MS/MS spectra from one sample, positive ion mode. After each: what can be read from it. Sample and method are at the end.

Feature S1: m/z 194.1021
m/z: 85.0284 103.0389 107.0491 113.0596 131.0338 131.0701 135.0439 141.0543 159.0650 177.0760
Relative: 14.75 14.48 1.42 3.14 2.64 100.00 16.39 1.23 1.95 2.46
ann: [C4H5O2+] [C4H7O3+ loss of C3H9NO2] - - - [C6H11O3+ loss of CH5NO2] - - - -
Result: Ion formula C7H16NO5+; adduct and structure open. It comes off at 74 s.

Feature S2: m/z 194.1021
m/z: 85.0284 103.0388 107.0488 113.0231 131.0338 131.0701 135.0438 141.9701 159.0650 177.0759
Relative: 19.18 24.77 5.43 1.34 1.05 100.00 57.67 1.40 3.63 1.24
ann: [C4H5O2+] [C4H7O3+ loss of C3H9NO2] - - - [C6H11O3+ loss of CH5NO2] - - - -
Result: Likely formula C7H12O5 ([M+NH4]+, ion C7H16NO5+). It comes off at 80 s.
Candidates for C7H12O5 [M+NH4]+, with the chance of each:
- 2-Isopropylmalic acid, CC(C)C(O)(CC(=O)O)C(=O)O, p=6%
- 4-ethoxy-3-hydroxy-3-methyl-4-oxobutanoic acid, CCOC(=O)C(C)(O)CC(=O)O, p=5%
- not listed, p=89%

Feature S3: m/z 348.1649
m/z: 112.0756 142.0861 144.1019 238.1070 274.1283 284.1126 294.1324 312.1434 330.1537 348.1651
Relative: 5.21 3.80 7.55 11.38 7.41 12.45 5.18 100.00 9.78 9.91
ann: [C6H10NO+] - [C7H14NO2+] [C12H16NO4+] [C12H20NO6+ loss of C3H6O2] [C13H18NO6+ loss of C2H8O2] [C15H20NO5+ loss of 3 H2O] [C15H22NO6+ loss of 2 H2O] [C15H24NO7+ loss of H2O] [precursor]
Result: Ion formula C15H26NO8+; adduct and structure open. It comes off at 76 s.

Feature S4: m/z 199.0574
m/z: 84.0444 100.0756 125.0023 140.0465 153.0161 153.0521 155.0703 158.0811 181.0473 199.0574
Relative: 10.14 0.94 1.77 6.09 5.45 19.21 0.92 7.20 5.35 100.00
ann: - - - [C7H8O3+•] [C5H6NaO4+ loss of C2H6O] [C6H10NaO3+ loss of CH2O2] - - [C7H10NaO4+ loss of H2O] [precursor]
Result: Likely formula C7H12O5 ([M+Na]+, ion C7H12NaO5+). This ion alone may not settle the call. It comes off at 65 s.

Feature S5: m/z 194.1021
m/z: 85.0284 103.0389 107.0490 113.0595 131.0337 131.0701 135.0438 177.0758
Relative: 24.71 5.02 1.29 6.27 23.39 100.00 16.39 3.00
ann: [C4H5O2+] [C4H7O3+ loss of C3H9NO2] - [C6H9O2+ loss of CH7NO3] [C5H7O4+ loss of C2H9NO] [C6H11O3+ loss of CH5NO2] - -
Result: Ion formula C7H16NO5+; adduct and structure open. It comes off at 68 s.

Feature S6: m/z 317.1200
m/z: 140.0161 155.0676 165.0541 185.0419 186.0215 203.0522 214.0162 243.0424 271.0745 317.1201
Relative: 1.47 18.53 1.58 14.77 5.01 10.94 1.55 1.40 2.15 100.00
ann: - [C6H12NaO3+] [C9H9O3+] [C6H10NaO5+] - [C6H12NaO6+] - - - [precursor]
Result: Likely formula C12H22O8 ([M+Na]+, ion C12H22NaO8+). It comes off at 80 s.

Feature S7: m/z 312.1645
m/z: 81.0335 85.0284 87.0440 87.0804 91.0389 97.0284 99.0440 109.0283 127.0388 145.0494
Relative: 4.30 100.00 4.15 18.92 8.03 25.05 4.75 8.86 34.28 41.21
ann: [C5H5O+] [C4H5O2+] [C4H7O2+] [C5H11O+] [C3H7O3+] [C5H5O2+] [C5H7O2+] [C6H5O2+] [C6H7O3+] [C6H9O4+]
Result: Likely formula C12H22O8 ([M+NH4]+, ion C12H26NO8+). It comes off at 79 s.

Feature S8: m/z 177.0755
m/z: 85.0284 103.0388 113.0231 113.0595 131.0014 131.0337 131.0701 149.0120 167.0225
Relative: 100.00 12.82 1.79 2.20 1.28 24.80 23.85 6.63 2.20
ann: [C4H5O2+ loss of C3H8O3] [C4H7O3+ loss of C3H6O2] - - - [C5H7O4+ loss of C2H6O] [C6H11O3+ loss of CH2O2] - -
Result: Likely formula C7H12O5 ([M+H]+, ion C7H13O5+). It comes off at 72 s.

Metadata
Mass spectrometer: Q Exactive
Study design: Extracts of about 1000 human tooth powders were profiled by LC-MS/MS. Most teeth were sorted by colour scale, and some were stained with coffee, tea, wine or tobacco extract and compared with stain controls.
Material: wine stain extract
Method: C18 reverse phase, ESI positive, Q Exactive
Run type: standard
Extract: methanol-water (1:1)
Data set: phase2 1000 teeth
